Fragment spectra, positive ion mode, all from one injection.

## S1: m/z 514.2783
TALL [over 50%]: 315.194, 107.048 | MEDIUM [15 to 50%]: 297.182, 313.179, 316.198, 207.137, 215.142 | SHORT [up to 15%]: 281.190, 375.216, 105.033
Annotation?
Likely formula C29H36O7 ([M+NH4]+, ion C29H40NO7+). Estimated probability 0.99. Elutes at 247 s.
Assigned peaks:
  m/z 375.216 C22H31O5+ (C7H9NO2 lost)
  m/z 315.194 C20H27O3+ (C9H13NO4 lost)
  m/z 313.179 C20H25O3+
  m/z 297.182 C20H25O2+
  m/z 281.190 C20H25O+
  m/z 215.142 C15H19O+
  m/z 207.137 C13H19O2+
  m/z 107.048 C7H7O+
  m/z 105.033 C7H5O+

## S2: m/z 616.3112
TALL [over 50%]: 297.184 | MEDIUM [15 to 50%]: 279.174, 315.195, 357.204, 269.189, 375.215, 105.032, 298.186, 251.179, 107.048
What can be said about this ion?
Likely formula C33H42O10 ([M+NH4]+, ion C33H46NO10+). Estimated probability 0.91. Elutes at 225 s.
Assigned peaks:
  m/z 375.215 C22H31O5+
  m/z 357.204 C22H29O4+
  m/z 315.195 C20H27O3+
  m/z 297.184 C20H25O2+
  m/z 279.174 C20H23O+
  m/z 269.189 C19H25O+
  m/z 251.179 C19H23+
  m/z 107.048 C7H7O+
  m/z 105.032 C7H5O+

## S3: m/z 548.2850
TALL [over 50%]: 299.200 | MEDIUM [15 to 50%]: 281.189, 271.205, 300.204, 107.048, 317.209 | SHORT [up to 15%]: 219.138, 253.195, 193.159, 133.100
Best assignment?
Likely formula C29H38O9 ([M+NH4]+, ion C29H42NO9+). Class: Prenol lipids. Estimated probability 0.98. Elutes at 232 s.
Assigned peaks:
  m/z 317.209 C20H29O3+
  m/z 299.200 C20H27O2+
  m/z 281.189 C20H25O+
  m/z 271.205 C19H27O+
  m/z 253.195 C19H25+
  m/z 219.138 C14H19O2+
  m/z 193.159 C13H21O+
  m/z 133.100 C10H13+
  m/z 107.048 C7H7O+

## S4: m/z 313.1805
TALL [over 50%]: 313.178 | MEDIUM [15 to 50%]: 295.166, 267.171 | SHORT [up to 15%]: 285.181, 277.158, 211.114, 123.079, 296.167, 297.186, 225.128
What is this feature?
Tentative composition C20H25O3+. Estimated probability 0.74. Elutes at 478 s.
Assigned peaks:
  m/z 313.178 C20H25O3+ precursor
  m/z 295.166 C20H23O2+ (H2O lost)
  m/z 285.181 C19H25O2+ (CO lost)
  m/z 277.158 C20H21O+ (2 H2O lost)
  m/z 267.171 C19H23O+ (CH2O2 lost)
  m/z 225.128 C16H17O+ (C4H8O2 lost)
  m/z 211.114 C15H15O+ (C5H10O2 lost)
  m/z 123.079 C8H11O+ (C12H14O2 lost)

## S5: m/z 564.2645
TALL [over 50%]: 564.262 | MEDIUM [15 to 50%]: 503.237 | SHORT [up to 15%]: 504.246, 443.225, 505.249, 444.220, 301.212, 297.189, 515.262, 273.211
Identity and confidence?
Unassigned. Elutes at 283 s.

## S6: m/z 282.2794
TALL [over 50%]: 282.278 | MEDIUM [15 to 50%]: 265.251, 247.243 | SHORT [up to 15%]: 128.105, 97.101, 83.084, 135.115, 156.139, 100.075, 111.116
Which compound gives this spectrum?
Likely formula C18H35NO ([M+H]+, ion C18H36NO+). Class: Fatty Acyls. Estimated probability 0.91. Elutes at 458 s.
Assigned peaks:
  m/z 282.278 C18H36NO+ precursor
  m/z 265.251 C18H33O+ (NH3 lost)
  m/z 247.243 C18H31+ (H2O + NH3 lost)
  m/z 156.139 C9H18NO+ (C9H18 lost)
  m/z 135.115 C10H15+ (C8H21NO lost)
  m/z 128.105 C7H14NO+ (C11H22 lost)
  m/z 111.116 C8H15+ (C10H21NO lost)
  m/z 100.075 C5H10NO+ (C13H26 lost)
  m/z 97.101 C7H13+ (C11H23NO lost)
  m/z 83.084 C6H11+ (C12H25NO lost)

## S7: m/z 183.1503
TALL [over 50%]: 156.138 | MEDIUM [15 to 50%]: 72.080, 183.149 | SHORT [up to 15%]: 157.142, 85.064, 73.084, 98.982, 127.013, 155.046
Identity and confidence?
Likely formula C10H18N2O ([M+H]+, ion C10H19N2O+). Estimated probability 0.99. Elutes at 32 s.
Assigned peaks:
  m/z 183.149 C10H19N2O+ precursor
  m/z 156.138 C9H18NO+ (HCN lost)
  m/z 72.080 C4H10N+ (C6H9NO lost)

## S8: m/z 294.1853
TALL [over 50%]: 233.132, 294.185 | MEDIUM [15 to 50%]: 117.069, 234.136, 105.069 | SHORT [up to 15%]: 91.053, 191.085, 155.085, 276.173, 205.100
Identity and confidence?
Ion formula C20H24NO+; adduct and structure open. Class: Dibenzocycloheptenes. Estimated probability 1.00. Elutes at 40 s.
Assigned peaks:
  m/z 294.185 C20H24NO+ precursor
  m/z 276.173 C20H22N+ (H2O lost)
  m/z 233.132 C18H17+ (C2H7NO lost)
  m/z 191.085 C15H11+ (C5H13NO lost)
  m/z 155.085 C12H11+ (C8H13NO lost)
  m/z 117.069 C9H9+ (C11H15NO lost)
  m/z 105.069 C8H9+ (C12H15NO lost)
  m/z 91.053 C7H7+

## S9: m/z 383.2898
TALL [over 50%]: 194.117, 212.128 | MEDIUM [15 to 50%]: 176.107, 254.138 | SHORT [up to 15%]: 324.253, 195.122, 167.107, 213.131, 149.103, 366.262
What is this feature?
Likely formula C21H35NO4 ([M+NH4]+, ion C21H39N2O4+). Estimated probability 0.96. Elutes at 394 s.
Assigned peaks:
  m/z 366.262 C21H36NO4+ (NH3 lost)
  m/z 324.253 C19H34NO3+ (C2H5NO lost)
  m/z 254.138 C13H20NO4+ (C8H19N lost)
  m/z 212.128 C11H18NO3+ (C10H21NO lost)
  m/z 194.117 C11H16NO2+ (C10H23NO2 lost)
  m/z 176.107 C11H14NO+
  m/z 167.107 C10H15O2+

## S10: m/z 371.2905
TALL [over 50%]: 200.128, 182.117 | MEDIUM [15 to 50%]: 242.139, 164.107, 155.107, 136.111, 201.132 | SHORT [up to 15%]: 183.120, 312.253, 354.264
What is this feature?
Ion formula C20H39N2O4+; adduct and structure open. Class: Fatty Acyls. Estimated probability 1.00. Elutes at 355 s.
Assigned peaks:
  m/z 354.264 C20H36NO4+ (NH3 lost)
  m/z 312.253 C18H34NO3+ (C2H5NO lost)
  m/z 242.139 C12H20NO4+ (C8H19N lost)
  m/z 200.128 C10H18NO3+ (C10H21NO lost)
  m/z 182.117 C10H16NO2+ (C10H23NO2 lost)
  m/z 164.107 C10H14NO+
  m/z 155.107 C9H15O2+
  m/z 136.111 C9H14N+

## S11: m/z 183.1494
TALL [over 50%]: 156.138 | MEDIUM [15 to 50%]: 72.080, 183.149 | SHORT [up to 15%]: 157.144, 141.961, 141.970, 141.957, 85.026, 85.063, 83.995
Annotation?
Likely formula C10H18N2O ([M+H]+, ion C10H19N2O+). Estimated probability 0.98. Elutes at 109 s.
Candidates, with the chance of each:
  N-(1-cyano-2-methylpropyl)-3-methylbutanamide, CC(C)CC(=O)NC(C#N)C(C)C as [M+H]+: 0.08
  Valrocemide, CCCC(CCC)C(=O)NCC(N)=O as [M+H-H2O]+: 0.04
  N-(1-cyano-2-methylpropyl)-2,2-dimethylpropanamide, CC(C)C(C#N)NC(=O)C(C)(C)C as [M+H]+: 0.04
  none of these: 0.84
Assigned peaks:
  m/z 183.149 C10H19N2O+ precursor
  m/z 156.138 C9H18NO+ (HCN lost)
  m/z 72.080 C4H10N+ (C6H9NO lost)

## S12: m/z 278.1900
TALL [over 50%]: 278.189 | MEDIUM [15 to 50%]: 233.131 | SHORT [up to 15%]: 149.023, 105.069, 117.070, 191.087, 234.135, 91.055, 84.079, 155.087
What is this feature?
Ion formula C20H24N+; adduct and structure open. Class: Dibenzocycloheptenes. Estimated probability 1.00. Elutes at 101 s.
Assigned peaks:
  m/z 278.189 C20H24N+ precursor
  m/z 233.131 C18H17+ (C2H7N lost)
  m/z 191.087 C15H11+ (C5H13N lost)
  m/z 155.087 C12H11+ (C8H13N lost)
  m/z 117.070 C9H9+ (C11H15N lost)
  m/z 105.069 C8H9+ (C12H15N lost)
  m/z 91.055 C7H7+ (C13H17N lost)
  m/z 84.079 C5H10N+ (C15H14 lost)

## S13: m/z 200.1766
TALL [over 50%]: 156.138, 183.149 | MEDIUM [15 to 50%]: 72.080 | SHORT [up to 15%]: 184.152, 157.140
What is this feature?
Ion formula C10H22N3O+; adduct and structure open. Estimated probability 1.00. Elutes at 50 s.
Candidates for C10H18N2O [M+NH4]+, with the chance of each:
  N-(1-cyano-2-methylpropyl)-2,2-dimethylpropanamide, CC(C)C(C#N)NC(=O)C(C)(C)C: 0.16
  N-(2-cyanobutan-2-yl)-2,2-dimethylpropanamide, CCC(C)(C#N)NC(=O)C(C)(C)C: 0.10
  N-(1-cyanobutyl)-2,2-dimethylpropanamide, CCCC(C#N)NC(=O)C(C)(C)C: 0.06
  N-(1-cyano-2-methylpropyl)-3-methylbutanamide, CC(C)CC(=O)NC(C#N)C(C)C: 0.05
  none of these: 0.63
Assigned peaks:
  m/z 183.149 C10H19N2O+ (NH3 lost)
  m/z 156.138 C9H18NO+ (CH4N2 lost)
  m/z 72.080 C4H10N+ (C6H12N2O lost)

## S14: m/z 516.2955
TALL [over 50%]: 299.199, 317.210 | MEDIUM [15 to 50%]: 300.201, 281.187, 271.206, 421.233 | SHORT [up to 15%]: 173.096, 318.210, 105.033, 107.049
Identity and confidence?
Unassigned. Elutes at 166 s.

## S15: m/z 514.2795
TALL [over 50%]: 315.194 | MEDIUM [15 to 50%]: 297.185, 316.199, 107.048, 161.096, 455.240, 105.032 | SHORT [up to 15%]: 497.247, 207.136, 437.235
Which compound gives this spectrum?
Likely formula C29H36O7 ([M+NH4]+, ion C29H40NO7+). Estimated probability 0.98. Elutes at 194 s.
Assigned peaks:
  m/z 497.247 C29H37O7+ (NH3 lost)
  m/z 455.240 C27H35O6+ (C2H5NO lost)
  m/z 437.235 C27H33O5+ (C2H7NO2 lost)
  m/z 315.194 C20H27O3+ (C9H13NO4 lost)
  m/z 297.185 C20H25O2+
  m/z 207.136 C13H19O2+
  m/z 161.096 C11H13O+
  m/z 107.048 C7H7O+
  m/z 105.032 C7H5O+

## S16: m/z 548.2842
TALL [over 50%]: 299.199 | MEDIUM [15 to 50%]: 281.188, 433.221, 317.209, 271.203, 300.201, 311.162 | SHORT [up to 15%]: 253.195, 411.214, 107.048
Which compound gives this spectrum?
Likely formula C29H38O9 ([M+NH4]+, ion C29H42NO9+). Class: Prenol lipids. Estimated probability 0.96. Elutes at 198 s.
Assigned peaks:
  m/z 433.221 C24H33O7+ (C5H9NO2 lost)
  m/z 411.214 C25H31O5+ (C4H11NO4 lost)
  m/z 317.209 C20H29O3+
  m/z 311.162 C20H23O3+
  m/z 299.199 C20H27O2+
  m/z 281.188 C20H25O+
  m/z 271.203 C19H27O+
  m/z 253.195 C19H25+
  m/z 107.048 C7H7O+

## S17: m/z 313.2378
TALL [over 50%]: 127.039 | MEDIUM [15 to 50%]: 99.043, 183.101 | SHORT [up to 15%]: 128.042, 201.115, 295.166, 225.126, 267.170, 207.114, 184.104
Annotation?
Likely formula C18H32O4 ([M+H]+, ion C18H33O4+). Estimated probability 0.95. Elutes at 525 s.
Assigned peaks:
  m/z 183.101 C10H15O3+ (C8H18O lost)
  m/z 127.039 C6H7O3+ (C12H26O lost)
  m/z 99.043 C5H7O2+

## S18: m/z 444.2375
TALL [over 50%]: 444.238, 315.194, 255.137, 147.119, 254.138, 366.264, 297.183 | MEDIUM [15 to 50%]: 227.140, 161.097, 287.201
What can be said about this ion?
Unassigned. Elutes at 315 s.

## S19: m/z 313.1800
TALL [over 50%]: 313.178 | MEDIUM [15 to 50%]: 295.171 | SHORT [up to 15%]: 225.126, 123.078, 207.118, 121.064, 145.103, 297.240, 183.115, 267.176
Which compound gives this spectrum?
Ion formula C20H25O3+; adduct and structure open. Estimated probability 0.97. Elutes at 368 s.
Assigned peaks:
  m/z 313.178 C20H25O3+ precursor
  m/z 295.171 C20H23O2+ (H2O lost)
  m/z 267.176 C19H23O+ (CH2O2 lost)
  m/z 225.126 C16H17O+ (C4H8O2 lost)
  m/z 207.118 C16H15+ (C4H10O3 lost)
  m/z 183.115 C14H15+ (C6H10O3 lost)
  m/z 121.064 C8H9O+ (C12H16O2 lost)

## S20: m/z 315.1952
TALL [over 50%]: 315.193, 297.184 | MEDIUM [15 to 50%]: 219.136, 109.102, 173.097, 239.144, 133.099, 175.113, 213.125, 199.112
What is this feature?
Ion formula C20H27O3+; adduct and structure open. Estimated probability 0.98. Elutes at 510 s.
Assigned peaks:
  m/z 315.193 C20H27O3+ precursor
  m/z 297.184 C20H25O2+ (H2O lost)
  m/z 239.144 C17H19O+ (C3H8O2 lost)
  m/z 219.136 C14H19O2+ (C6H8O lost)
  m/z 213.125 C15H17O+ (C5H10O2 lost)
  m/z 199.112 C14H15O+ (C6H12O2 lost)
  m/z 175.113 C12H15O+ (C8H12O2 lost)
  m/z 173.097 C12H13O+ (C8H14O2 lost)
  m/z 133.099 C10H13+ (C10H14O3 lost)
  m/z 109.102 C8H13+

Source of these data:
Organism: Euphorbia weberbaueri
MS platform: Maxis II q-TOF
Preparation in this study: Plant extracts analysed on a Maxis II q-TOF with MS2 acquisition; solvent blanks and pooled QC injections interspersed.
Title: Various plant parts
